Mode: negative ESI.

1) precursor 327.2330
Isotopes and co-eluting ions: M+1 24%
59.0138:88 = C2H3O2-,
107.0863:7 = C8H11-,
121.1026:7 = C9H13-,
135.1178:11 = C10H15-,
177.1651:15 = C13H21-,
191.1800:11 = C14H23-,
202.0788:37,
203.0863:19,
229.1959:40 = C17H25- (C5H6O2 lost),
249.1853:10 = C16H25O2- (C6H6 lost),
283.2429:292 = C21H31- (CO2 lost),
327.2326:1000 = precursor
Assignment: [M-H]- of C22H32O2. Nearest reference: FA 22:6; the fit is partial. Double-bond position and branching are not determined. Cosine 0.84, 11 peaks. tR 1.1 min. Energy setting: 33.

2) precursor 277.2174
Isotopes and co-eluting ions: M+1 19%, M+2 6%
59.0139:12 = C2H3O2-,
202.0788:48,
203.0865:23,
205.1597:18 = C14H21O- (C4H8O lost),
233.1550:9 = C15H21O2- (C3H8 lost),
233.1908:58 = C16H25O- (C2H4O lost),
233.2261:6,
277.2170:1000 = precursor
Assignment: C18H29O2-; most likely C18H30O2 as [M-H]-. No structure assigned. Estimated probability 0.95. tR 1.2 min. Energy setting: 33.

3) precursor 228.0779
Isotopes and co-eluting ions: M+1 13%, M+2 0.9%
159.0326:189 = C9H5NO2-•,
172.0405:35,
173.0483:334 = C10H7NO2-•,
186.0429:21,
201.0670:1000 = C11H9N2O2- (HCN lost),
202.0788:115,
203.0864:56,
228.0779:626 = precursor
Assignment: C12H10N3O2-; most likely C12H11N3O2 as [M-H]-. No structure assigned. Estimated probability 0.86. tR 1.2 min. Energy setting: 33.

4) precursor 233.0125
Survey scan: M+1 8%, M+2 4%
79.9574:153,
96.9602:36,
107.0503:26,
120.0216:69,
123.0455:25,
138.0323:122 = C7H6O3-•,
153.0558:1000 = C8H9O3- (SO3 lost),
202.0788:106,
203.0025:41 = C7H7O5S- (CH2O lost),
203.0863:51,
233.0126:698 = precursor
Assignment: C8H9O6S-; most likely C8H10O6S as [M-H]-. No structure assigned. Class: Organic sulfuric acids and derivatives. Estimated probability 0.95. tR 1.2 min. Energy setting: 33.
Possible structures for C8H10O6S [M-H]- (probability): (2,6-dimethoxyphenyl)oxidanesulfonic acid, COc1cccc(OC)c1OS(=O)(=O)O (19%) | (2,3-dimethoxyphenyl) hydrogen sulfate, COc1cccc(OS(=O)(=O)O)c1OC (10%) | something else (71%)

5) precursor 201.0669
59.0138:1000 = C2H3O2-,
61.9885:52,
116.9292:23,
119.0173:28,
131.0382:36,
141.9316:63,
142.9299:25,
157.0358:49,
159.0324:199 = C9H5NO2-•,
172.0409:37,
173.0482:207 = C10H7NO2-•,
186.0442:27,
201.0664:171 = precursor
Assignment: Composition C11H9N2O2-; not identified further. Estimated probability 0.97. tR 1.2 min. Energy setting: 33.

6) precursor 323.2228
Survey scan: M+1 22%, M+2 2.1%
202.0788:48,
203.0864:25,
261.2222:29,
305.2120:1000 = C19H29O3- (H2O lost),
323.2223:665 = precursor
Assignment: C19H31O4-; most likely C19H32O4 as [M-H]-. No structure assigned. Estimated probability 0.88. tR 1.3 min. Energy setting: 33.
Possible structures for C19H32O4 [M-H]- (probability): CCCCCC=CCC1C(O)CC(=O)C1CCCCCC(=O)O (15%) | CCCCCC=CCC1C2CC(OO2)C1CCCCCC(=O)O (13%) | 5-butyl-2-(7-carboxyheptyl)cyclohex-3-ene-1-carboxylic acid, CCCCC1C=CC(CCCCCCCC(=O)O)C(C(=O)O)C1 (9%) | O=C(O)CCCCCCCC1=C(CCCCCCCC(=O)O)C1 (in silico) (4%) | something else (59%)

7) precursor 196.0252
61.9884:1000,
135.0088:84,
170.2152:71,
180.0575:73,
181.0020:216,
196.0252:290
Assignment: Composition C8H6NO5-; not identified further. Estimated probability 0.98. tR 1.4 min. Energy setting: 33.

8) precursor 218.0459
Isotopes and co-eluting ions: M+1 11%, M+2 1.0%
59.0139:50 = C2H3O2-,
114.9573:24,
146.0249:25,
147.0325:44,
148.0405:143 = C8H6NO2- (C3H2O2 lost),
174.0197:92,
175.0275:94,
176.0353:1000 = C9H6NO3- (C2H2O lost),
192.0304:34,
202.0788:99,
203.0865:38,
218.0458:747 = precursor
Assignment: C11H8NO4-; most likely C11H9NO4 as [M-H]-. No structure assigned. Estimated probability 0.98. tR 1.4 min. Energy setting: 33.

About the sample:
Acquired on: Thermo Orbitrap Exploris 120
Sample metadata: run type: pooled QC; chromatography: HILIC; ACQUITY UPLC BEH Amide (150 x 2.1 mm, 1.7 μm); material: Colon
Title: The colon tissues from TIGARf/f mice,DSS-induced TIGARf/f mice,TIGARf/fVil1-Cre mice and DSS-induced TIGARf/fVil1-Cre mice
Repository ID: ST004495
